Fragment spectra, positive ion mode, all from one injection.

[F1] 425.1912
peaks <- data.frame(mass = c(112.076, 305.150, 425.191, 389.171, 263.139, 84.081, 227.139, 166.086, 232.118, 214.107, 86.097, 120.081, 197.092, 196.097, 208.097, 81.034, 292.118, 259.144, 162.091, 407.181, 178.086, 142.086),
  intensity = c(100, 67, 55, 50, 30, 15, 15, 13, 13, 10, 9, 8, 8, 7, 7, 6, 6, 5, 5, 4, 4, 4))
C20H29N2O8+; most likely C20H28N2O8 as [M+H]+. No structure assigned. Class: Carboxylic acids and derivatives. Estimated probability 0.96. It comes off at 2.6 min.
Peaks: m/z 81.034 C5H5O+ | m/z 84.081 C5H10N+ | m/z 86.097 C5H12N+ | m/z 112.076 C6H10NO+ | m/z 120.081 C8H10N+ | m/z 162.091 C10H12NO+ | m/z 166.086 C9H12NO2+ | m/z 178.086 C10H12NO2+ | m/z 196.097 C10H14NO3+ | m/z 197.092 C9H13N2O3+ | m/z 208.097 C11H14NO3+ | m/z 214.107 C10H16NO4+ | m/z 227.139 C11H19N2O3+ loss of C9H10O5 | m/z 232.118 C10H18NO5+ loss of C10H11NO3 | m/z 259.144 C15H19N2O2+ loss of C5H10O6 | m/z 263.139 C14H19N2O3+ loss of C6H10O5 | m/z 292.118 C15H18NO5+ loss of C5H11NO3 | m/z 305.150 C16H21N2O4+ loss of C4H8O4 | m/z 389.171 C20H25N2O6+ loss of 2 H2O | m/z 407.181 C20H27N2O7+ loss of H2O | m/z 425.191 C20H29N2O8+ precursor

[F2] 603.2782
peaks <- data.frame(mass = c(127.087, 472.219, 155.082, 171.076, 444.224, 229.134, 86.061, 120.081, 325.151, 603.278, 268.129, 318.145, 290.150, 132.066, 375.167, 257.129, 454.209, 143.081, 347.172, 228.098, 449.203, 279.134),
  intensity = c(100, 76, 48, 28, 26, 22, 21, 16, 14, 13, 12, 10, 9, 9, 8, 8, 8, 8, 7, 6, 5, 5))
C28H39N6O9+; most likely C28H38N6O9 as [M+H]+. No structure assigned. Estimated probability 0.99. It comes off at 2.6 min.
Peaks: m/z 86.061 C4H8NO+ | m/z 120.081 C8H10N+ | m/z 127.087 C6H11N2O+ | m/z 132.066 C5H10NO3+ | m/z 143.081 C6H11N2O2+ | m/z 155.082 C7H11N2O2+ | m/z 171.076 C7H11N2O3+ | m/z 228.098 C9H14N3O4+ | m/z 229.134 C14H17N2O+ | m/z 257.129 C15H17N2O2+ | m/z 268.129 C12H18N3O4+ | m/z 279.134 C14H19N2O4+ | m/z 290.150 C15H20N3O3+ | m/z 318.145 C16H20N3O4+ | m/z 449.203 C21H29N4O7+ loss of C7H10N2O2 | m/z 472.219 C23H30N5O6+ loss of C5H9NO3 | m/z 603.278 C28H39N6O9+ precursor
Ranked candidates for C28H38N6O9 [M+H]+: NCC(=O)N1CCCC1C(=O)N1CC(O)CC1C(=O)NCC(=O)NC(Cc1ccccc1)C(=O)N1CC(O)CC1C(=O)O (in silico) 0.17 | NCC(=O)N1CCCC1C(=O)NC(Cc1ccc(O)cc1)C(=O)NCC(=O)N1CCCC1C(=O)N1CC(O)CC1C(=O)O 0.03 | not listed 0.80

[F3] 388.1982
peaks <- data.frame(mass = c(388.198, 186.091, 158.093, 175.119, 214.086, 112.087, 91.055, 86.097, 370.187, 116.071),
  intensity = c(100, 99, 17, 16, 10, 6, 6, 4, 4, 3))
The ion is C19H26N5O4+. Class: Carboxylic acids and derivatives. Estimated probability 0.95. It comes off at 2.6 min.
Peaks: m/z 86.097 C5H12N+ | m/z 91.055 C7H7+ | m/z 112.087 C5H10N3+ | m/z 158.093 C6H12N3O2+ | m/z 175.119 C6H15N4O2+ | m/z 186.091 C12H12NO+ | m/z 214.086 C13H12NO2+ loss of C6H14N4O2 | m/z 388.198 C19H26N5O4+ precursor

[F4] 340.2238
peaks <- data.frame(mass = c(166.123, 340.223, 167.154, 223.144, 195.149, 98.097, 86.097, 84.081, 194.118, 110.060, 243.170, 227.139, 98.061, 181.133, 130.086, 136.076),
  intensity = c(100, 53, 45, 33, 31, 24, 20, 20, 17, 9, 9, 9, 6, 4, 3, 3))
C17H30N3O4+; most likely C17H29N3O4 as [M+H]+. No structure assigned. Estimated probability 0.90. It comes off at 2.6 min.
Peaks: m/z 84.081 C5H10N+ | m/z 86.097 C5H12N+ | m/z 98.061 C5H8NO+ | m/z 98.097 C6H12N+ | m/z 110.060 C6H8NO+ | m/z 166.123 C10H16NO+ loss of C7H14N2O3 | m/z 167.154 C10H19N2+ loss of C7H11NO4 | m/z 181.133 C10H17N2O+ loss of C7H13NO3 | m/z 194.118 C11H16NO2+ loss of C6H14N2O2 | m/z 195.149 C11H19N2O+ loss of C6H11NO3 | m/z 223.144 C12H19N2O2+ loss of C5H11NO2 | m/z 227.139 C11H19N2O3+ loss of C6H11NO | m/z 243.170 C12H23N2O3+ loss of C5H7NO | m/z 340.223 C17H30N3O4+ precursor

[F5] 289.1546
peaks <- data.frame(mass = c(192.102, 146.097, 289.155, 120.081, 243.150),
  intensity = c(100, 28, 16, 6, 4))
Best formula C16H20N2O3 as [M+H]+; not identified further. It comes off at 2.7 min.
Peaks: m/z 120.081 C8H10N+ loss of C8H11NO3 | m/z 146.097 C10H12N+ loss of C6H9NO3 | m/z 192.102 C11H14NO2+ loss of C5H7NO | m/z 289.155 C16H21N2O3+ precursor

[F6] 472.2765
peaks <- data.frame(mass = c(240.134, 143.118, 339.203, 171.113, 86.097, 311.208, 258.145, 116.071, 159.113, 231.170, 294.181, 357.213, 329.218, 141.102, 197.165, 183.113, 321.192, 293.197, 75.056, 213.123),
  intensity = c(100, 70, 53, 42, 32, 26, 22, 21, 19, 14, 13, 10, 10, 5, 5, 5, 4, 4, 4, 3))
C21H38N5O7+; most likely C21H37N5O7 as [M+H]+. No structure assigned. Estimated probability 0.99. It comes off at 2.7 min.
Peaks: m/z 75.056 C2H7N2O+ | m/z 86.097 C5H12N+ | m/z 116.071 C5H10NO2+ | m/z 141.102 C7H13N2O+ | m/z 143.118 C7H15N2O+ | m/z 159.113 C7H15N2O2+ | m/z 171.113 C8H15N2O2+ | m/z 183.113 C9H15N2O2+ | m/z 197.165 C11H21N2O+ | m/z 231.170 C11H23N2O3+ | m/z 240.134 C11H18N3O3+ | m/z 258.145 C11H20N3O4+ | m/z 293.197 C15H25N4O2+ loss of C6H13NO5 | m/z 294.181 C15H24N3O3+ loss of C6H14N2O4 | m/z 329.218 C15H29N4O4+ loss of C6H9NO3 | m/z 339.203 C16H27N4O4+ loss of C5H11NO3 | m/z 357.213 C16H29N4O5+ loss of C5H9NO2

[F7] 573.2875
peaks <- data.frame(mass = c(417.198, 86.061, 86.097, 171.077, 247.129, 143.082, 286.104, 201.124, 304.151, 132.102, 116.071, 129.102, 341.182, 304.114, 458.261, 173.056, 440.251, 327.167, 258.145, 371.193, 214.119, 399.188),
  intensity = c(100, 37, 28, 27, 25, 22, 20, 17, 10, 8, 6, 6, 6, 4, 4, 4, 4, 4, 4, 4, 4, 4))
C24H41N6O10+; most likely C24H40N6O10 as [M+H]+. No structure assigned. Class: Carboxylic acids and derivatives. Estimated probability 0.97. It comes off at 2.7 min.
Peaks: m/z 86.061 C4H8NO+ | m/z 86.097 C5H12N+ | m/z 116.071 C5H10NO2+ | m/z 129.102 C6H13N2O+ | m/z 132.102 C6H14NO2+ | m/z 143.082 C6H11N2O2+ | m/z 171.077 C7H11N2O3+ | m/z 173.056 C6H9N2O4+ | m/z 201.124 C9H17N2O3+ | m/z 247.129 C10H19N2O5+ | m/z 286.104 C11H16N3O6+ | m/z 304.114 C11H18N3O7+ | m/z 304.151 C12H22N3O6+ | m/z 417.198 C17H29N4O8+ loss of C7H12N2O2 | m/z 458.261 C20H36N5O7+ loss of C4H5NO3

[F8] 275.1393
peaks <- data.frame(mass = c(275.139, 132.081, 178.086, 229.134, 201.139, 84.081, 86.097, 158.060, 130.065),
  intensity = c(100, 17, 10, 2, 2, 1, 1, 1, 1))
C15H19N2O3+; most likely C15H18N2O3 as [M+H]+. No structure assigned. Estimated probability 0.88. It comes off at 2.7 min.
Peaks: m/z 84.081 C5H10N+ loss of C10H9NO3 | m/z 86.097 C5H12N+ loss of C10H7NO3 | m/z 132.081 C9H10N+ loss of C6H9NO3 | m/z 178.086 C10H12NO2+ loss of C5H7NO | m/z 201.139 C13H17N2+ loss of C2H2O3 | m/z 229.134 C14H17N2O+ loss of CH2O2 | m/z 275.139 C15H19N2O3+ precursor
Ranked candidates for C15H18N2O3 [M+H]+: O=C(O)C1Cc2ccccc2CN1C(=O)C1CCCN1 0.16 | O=C(O)C1c2ccccc2CCN1C(=O)C1CCCN1 0.05 | O=C(O)C1CCCN1C(=O)C1Cc2ccccc2CN1 0.03 | not listed 0.76

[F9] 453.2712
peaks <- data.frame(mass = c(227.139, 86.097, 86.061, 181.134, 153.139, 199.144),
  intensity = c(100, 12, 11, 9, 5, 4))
The ion is C22H37N4O6+. Class: Carboxylic acids and derivatives. Estimated probability 1.00. It comes off at 2.7 min.
Peaks: m/z 86.061 C4H8NO+ | m/z 86.097 C5H12N+ | m/z 153.139 C9H17N2+ | m/z 181.134 C10H17N2O+ | m/z 199.144 C10H19N2O2+ | m/z 227.139 C11H19N2O3+

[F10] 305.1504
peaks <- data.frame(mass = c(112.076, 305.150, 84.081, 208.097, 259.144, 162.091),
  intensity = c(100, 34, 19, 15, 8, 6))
C16H21N2O4+; most likely C16H20N2O4 as [M+H]+. No structure assigned. Class: Carboxylic acids and derivatives. Estimated probability 0.95. It comes off at 2.8 min.
Peaks: m/z 84.081 C5H10N+ | m/z 112.076 C6H10NO+ loss of C10H11NO3 | m/z 162.091 C10H12NO+ loss of C6H9NO3 | m/z 208.097 C11H14NO3+ loss of C5H7NO | m/z 259.144 C15H19N2O2+ loss of CH2O2 | m/z 305.150 C16H21N2O4+ precursor
Ranked candidates for C16H20N2O4 [M+H]+: CC(=O)N1CCCC1C(=O)NC(Cc1ccccc1)C(=O)O 0.23 | CC(=O)NC(Cc1ccccc1)C(=O)N1CCCC1C(=O)O 0.04 | not listed 0.73

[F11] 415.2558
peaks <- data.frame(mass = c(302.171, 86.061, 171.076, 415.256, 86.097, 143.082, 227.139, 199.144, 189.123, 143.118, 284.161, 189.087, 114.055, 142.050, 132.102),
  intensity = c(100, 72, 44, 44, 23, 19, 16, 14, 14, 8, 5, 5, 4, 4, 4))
C19H35N4O6+; most likely C19H34N4O6 as [M+H]+. No structure assigned. Class: Carboxylic acids and derivatives. Estimated probability 1.00. It comes off at 2.9 min.
Peaks: m/z 86.061 C4H8NO+ | m/z 86.097 C5H12N+ | m/z 114.055 C5H8NO2+ | m/z 143.082 C6H11N2O2+ | m/z 143.118 C7H15N2O+ | m/z 171.076 C7H11N2O3+ | m/z 189.087 C7H13N2O4+ | m/z 189.123 C8H17N2O3+ | m/z 199.144 C10H19N2O2+ | m/z 227.139 C11H19N2O3+ loss of C8H16N2O3 | m/z 284.161 C13H22N3O4+ loss of C6H13NO2 | m/z 302.171 C13H24N3O5+ loss of C6H11NO | m/z 415.256 C19H35N4O6+ precursor

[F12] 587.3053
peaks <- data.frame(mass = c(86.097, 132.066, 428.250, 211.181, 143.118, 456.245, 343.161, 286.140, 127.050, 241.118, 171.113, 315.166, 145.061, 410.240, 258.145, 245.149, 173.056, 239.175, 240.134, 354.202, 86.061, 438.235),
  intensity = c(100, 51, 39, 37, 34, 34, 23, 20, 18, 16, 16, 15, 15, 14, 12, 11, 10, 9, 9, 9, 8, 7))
C25H43N6O10+; most likely C25H42N6O10 as [M+H]+. No structure assigned. Estimated probability 1.00. It comes off at 2.9 min.
Peaks: m/z 86.061 C4H8NO+ | m/z 86.097 C5H12N+ | m/z 127.050 C5H7N2O2+ | m/z 132.066 C5H10NO3+ | m/z 143.118 C7H15N2O+ | m/z 145.061 C5H9N2O3+ | m/z 171.113 C8H15N2O2+ | m/z 173.056 C6H9N2O4+ | m/z 211.181 C12H23N2O+ | m/z 239.175 C13H23N2O2+ | m/z 240.134 C11H18N3O3+ | m/z 241.118 C11H17N2O4+ | m/z 245.149 C11H21N2O4+ | m/z 258.145 C11H20N3O4+ | m/z 286.140 C12H20N3O5+ | m/z 354.202 C17H28N3O5+ | m/z 456.245 C20H34N5O7+ loss of C5H9NO3

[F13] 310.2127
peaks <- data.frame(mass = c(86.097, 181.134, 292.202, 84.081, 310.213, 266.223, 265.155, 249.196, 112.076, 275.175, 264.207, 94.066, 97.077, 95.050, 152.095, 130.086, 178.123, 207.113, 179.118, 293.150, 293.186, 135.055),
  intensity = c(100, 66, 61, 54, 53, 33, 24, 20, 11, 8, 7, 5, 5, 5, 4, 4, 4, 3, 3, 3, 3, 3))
The ion is C16H28N3O3+. Estimated probability 0.99. It comes off at 2.9 min.
Peaks: m/z 84.081 C5H10N+ | m/z 86.097 C5H12N+ | m/z 94.066 C6H8N+ | m/z 95.050 C6H7O+ | m/z 97.077 C5H9N2+ | m/z 112.076 C6H10NO+ loss of C10H18N2O2 | m/z 181.134 C10H17N2O+ loss of C6H11NO2 | m/z 249.196 C15H25N2O+ loss of CH3NO2 | m/z 264.207 C15H26N3O+ loss of CH2O2 | m/z 265.155 C14H21N2O3+ loss of C2H7N | m/z 266.223 C15H28N3O+ loss of CO2 | m/z 275.175 C16H23N2O2+ loss of H2O + NH3 | m/z 292.202 C16H26N3O2+ loss of H2O | m/z 310.213 C16H28N3O3+ precursor

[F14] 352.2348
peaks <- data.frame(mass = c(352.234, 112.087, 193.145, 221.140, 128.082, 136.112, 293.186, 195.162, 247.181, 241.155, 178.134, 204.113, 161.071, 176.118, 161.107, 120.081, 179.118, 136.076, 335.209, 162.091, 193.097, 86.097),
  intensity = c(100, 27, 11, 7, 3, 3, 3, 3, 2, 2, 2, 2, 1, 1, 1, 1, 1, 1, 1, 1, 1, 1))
The ion is C17H30N5O3+. Class: Carboxylic acids and derivatives. Estimated probability 0.98. It comes off at 2.9 min.
Peaks: m/z 112.087 C5H10N3+ | m/z 120.081 C8H10N+ | m/z 128.082 C5H10N3O+ | m/z 136.112 C9H14N+ | m/z 161.071 C9H9N2O+ loss of C8H21N3O2 | m/z 161.107 C10H13N2+ loss of C7H17N3O3 | m/z 176.118 C10H14N3+ loss of C7H16N2O3 | m/z 178.134 C10H16N3+ loss of C7H14N2O3 | m/z 193.145 C10H17N4+ loss of C7H13NO3 | m/z 204.113 C11H14N3O+ loss of C6H16N2O2 | m/z 241.155 C12H21N2O3+ loss of C5H9N3 | m/z 247.181 C15H23N2O+ loss of C2H7N3O2 | m/z 293.186 C16H25N2O3+ loss of CH5N3 | m/z 352.234 C17H30N5O3+ precursor

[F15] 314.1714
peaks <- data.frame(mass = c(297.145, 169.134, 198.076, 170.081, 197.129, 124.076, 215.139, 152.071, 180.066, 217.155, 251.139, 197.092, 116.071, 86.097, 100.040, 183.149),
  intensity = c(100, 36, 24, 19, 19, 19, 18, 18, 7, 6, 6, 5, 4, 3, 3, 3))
C14H24N3O5+; most likely C14H23N3O5 as [M+H]+. No structure assigned. Class: Carboxylic acids and derivatives. Estimated probability 0.86. It comes off at 2.9 min.
Peaks: m/z 124.076 C7H10NO+ loss of C7H14N2O4 | m/z 152.071 C8H10NO2+ loss of C6H14N2O3 | m/z 169.134 C9H17N2O+ loss of C5H7NO4 | m/z 170.081 C8H12NO3+ loss of C6H12N2O2 | m/z 180.066 C9H10NO3+ loss of C5H14N2O2 | m/z 197.092 C9H13N2O3+ loss of C5H11NO2 | m/z 197.129 C10H17N2O2+ loss of C4H7NO3 | m/z 198.076 C9H12NO4+ loss of C5H12N2O | m/z 215.139 C10H19N2O3+ loss of C4H5NO2 | m/z 217.155 C10H21N2O3+ loss of C4H3NO2 | m/z 251.139 C13H19N2O3+ loss of CH5NO2 | m/z 297.145 C14H21N2O5+ loss of NH3
Ranked candidates for C14H23N3O5 [M+H]+: CC(C)C(NC(=O)C1CCCN1C(=O)CCC(N)=O)C(=O)O (in silico) 0.16 | not listed 0.84

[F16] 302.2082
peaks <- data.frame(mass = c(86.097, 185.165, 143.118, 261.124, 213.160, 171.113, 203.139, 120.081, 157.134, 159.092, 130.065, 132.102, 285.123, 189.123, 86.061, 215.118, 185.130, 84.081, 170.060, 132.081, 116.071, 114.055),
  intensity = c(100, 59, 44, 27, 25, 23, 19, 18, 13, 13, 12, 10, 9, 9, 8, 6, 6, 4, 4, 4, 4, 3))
C14H28N3O4+; most likely C14H27N3O4 as [M+H]+. No structure assigned. Estimated probability 0.91. It comes off at 2.9 min.
Peaks: m/z 84.081 C5H10N+ | m/z 86.061 C4H8NO+ | m/z 86.097 C5H12N+ | m/z 120.081 C8H10N+ loss of C6H18N2O4 | m/z 130.065 C9H8N+ loss of C5H20N2O4 | m/z 132.102 C6H14NO2+ loss of C8H14N2O2 | m/z 143.118 C7H15N2O+ loss of C7H13NO3 | m/z 157.134 C8H17N2O+ loss of C6H11NO3 | m/z 159.092 C10H11N2+ loss of C4H17NO4 | m/z 171.113 C8H15N2O2+ loss of C6H13NO2 | m/z 185.165 C10H21N2O+ loss of C4H7NO3 | m/z 189.123 C8H17N2O3+ loss of C6H11NO | m/z 203.139 C9H19N2O3+ loss of C5H9NO | m/z 213.160 C11H21N2O2+ loss of C3H7NO2
Ranked candidates for C14H27N3O4 [M+H]+: CC(C)CC(N)C(=O)NCC(=O)NC(CC(C)C)C(=O)O 0.13 | Leu-Gly-Ile, CCC(C)C(NC(=O)CNC(=O)C(N)CC(C)C)C(=O)O 0.08 | Ile-Gly-Leu, CCC(C)C(N)C(=O)NCC(=O)NC(CC(C)C)C(=O)O 0.07 | Ile-Gly-Ile, CCC(C)C(N)C(=O)NCC(=O)NC(C(=O)O)C(C)CC 0.05 | not listed 0.67

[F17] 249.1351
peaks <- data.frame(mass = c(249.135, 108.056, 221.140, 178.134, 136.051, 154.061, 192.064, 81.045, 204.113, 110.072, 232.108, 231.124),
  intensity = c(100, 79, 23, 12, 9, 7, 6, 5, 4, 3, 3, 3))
C12H17N4O2+; most likely C12H16N4O2 as [M+H]+. No structure assigned. Class: Carboxylic acids and derivatives. Estimated probability 0.99. It comes off at 2.9 min.
Peaks: m/z 81.045 C4H5N2+ loss of C8H12N2O2 | m/z 108.056 C5H6N3+ loss of C7H11NO2 | m/z 136.051 C6H6N3O+ loss of C6H11NO | m/z 154.061 C6H8N3O2+ loss of C6H9N | m/z 178.134 C10H16N3+ loss of C2HNO2 | m/z 204.113 C11H14N3O+ loss of CH3NO | m/z 249.135 C12H17N4O2+ precursor
Ranked candidates for C12H16N4O2 [M+H]+: JBIR-74, CCC(C)C1NC(=O)C(=Cc2cnc[nH]2)NC1=O 0.34 | CC(C)CC1NC(=O)C(=Cc2c[nH]cn2)NC1=O (in silico) 0.07 | not listed 0.59

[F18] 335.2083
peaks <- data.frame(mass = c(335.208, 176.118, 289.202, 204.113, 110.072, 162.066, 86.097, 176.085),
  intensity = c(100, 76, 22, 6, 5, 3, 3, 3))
The ion is C17H27N4O3+. May be an in-source fragment. Estimated probability 0.95. It comes off at 3.0 min.
Peaks: m/z 110.072 C5H8N3+ | m/z 162.066 C8H8N3O+ loss of C9H19NO2 | m/z 176.118 C10H14N3+ loss of C7H13NO3 | m/z 204.113 C11H14N3O+ loss of C6H13NO2 | m/z 289.202 C16H25N4O+ loss of CH2O2 | m/z 335.208 C17H27N4O3+ precursor

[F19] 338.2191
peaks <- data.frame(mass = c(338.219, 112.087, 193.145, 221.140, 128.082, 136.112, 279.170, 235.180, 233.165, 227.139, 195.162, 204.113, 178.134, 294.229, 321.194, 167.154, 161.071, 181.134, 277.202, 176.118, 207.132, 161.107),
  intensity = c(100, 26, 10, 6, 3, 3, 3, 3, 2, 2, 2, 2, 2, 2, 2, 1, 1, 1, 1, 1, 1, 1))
C16H28N5O3+; most likely C16H27N5O3 as [M+H]+. No structure assigned. Estimated probability 0.81. It comes off at 3.0 min.
Peaks: m/z 112.087 C5H10N3+ | m/z 128.082 C5H10N3O+ | m/z 136.112 C9H14N+ | m/z 161.071 C9H9N2O+ loss of C7H19N3O2 | m/z 161.107 C10H13N2+ loss of C6H15N3O3 | m/z 167.154 C10H19N2+ loss of C6H9N3O3 | m/z 176.118 C10H14N3+ loss of C6H14N2O3 | m/z 178.134 C10H16N3+ loss of C6H12N2O3 | m/z 181.134 C10H17N2O+ loss of C6H11N3O2 | m/z 193.145 C10H17N4+ loss of C6H11NO3 | m/z 204.113 C11H14N3O+ loss of C5H14N2O2 | m/z 227.139 C11H19N2O3+ loss of C5H9N3 | m/z 233.165 C14H21N2O+ loss of C2H7N3O2 | m/z 235.180 C14H23N2O+ loss of C2H5N3O2 | m/z 277.202 C15H25N4O+ loss of CH3NO2 | m/z 279.170 C15H23N2O3+ loss of CH5N3 | m/z 294.229 C15H28N5O+ loss of CO2 | m/z 321.194 C16H25N4O3+ loss of NH3 | m/z 338.219 C16H28N5O3+ precursor
Ranked candidates for C16H27N5O3 [M+H]+: CC(C)C(NC(=O)C1CCCC(C2=CCN(C(=N)N)C2)N1)C(=O)O (in silico) 0.10 | not listed 0.90

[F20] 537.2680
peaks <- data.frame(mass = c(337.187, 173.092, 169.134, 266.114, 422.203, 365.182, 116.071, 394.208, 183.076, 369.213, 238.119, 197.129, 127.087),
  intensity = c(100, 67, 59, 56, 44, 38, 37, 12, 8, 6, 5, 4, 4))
C24H37N6O8+; most likely C24H36N6O8 as [M+H]+. No structure assigned. Class: Polypeptides. Estimated probability 0.97. It comes off at 3.0 min.
Peaks: m/z 116.071 C5H10NO2+ | m/z 127.087 C6H11N2O+ | m/z 169.134 C9H17N2O+ | m/z 173.092 C7H13N2O3+ | m/z 183.076 C8H11N2O3+ | m/z 197.129 C10H17N2O2+ | m/z 238.119 C11H16N3O3+ | m/z 266.114 C12H16N3O4+ | m/z 365.182 C17H25N4O5+ loss of C7H12N2O3 | m/z 369.213 C17H29N4O5+ loss of C7H8N2O3 | m/z 394.208 C18H28N5O5+ loss of C6H9NO3 | m/z 422.203 C19H28N5O6+ loss of C5H9NO2
Ranked candidates for C24H36N6O8 [M+H]+: CC(C)C(NC(=O)C1CCCN1C(=O)CNC(=O)C1CCC(=O)N1)C(=O)NCC(=O)N1CCCC1C(=O)O (in silico) 0.15 | not listed 0.85

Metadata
Sample origin: Alteromonas
Mass spectrometer: Q Exactive
This injection: method: native ESI with post-column iron addition; medium: iron-supplemented medium; genotype: wild type; extract: PPL SPE, not acidified
Project: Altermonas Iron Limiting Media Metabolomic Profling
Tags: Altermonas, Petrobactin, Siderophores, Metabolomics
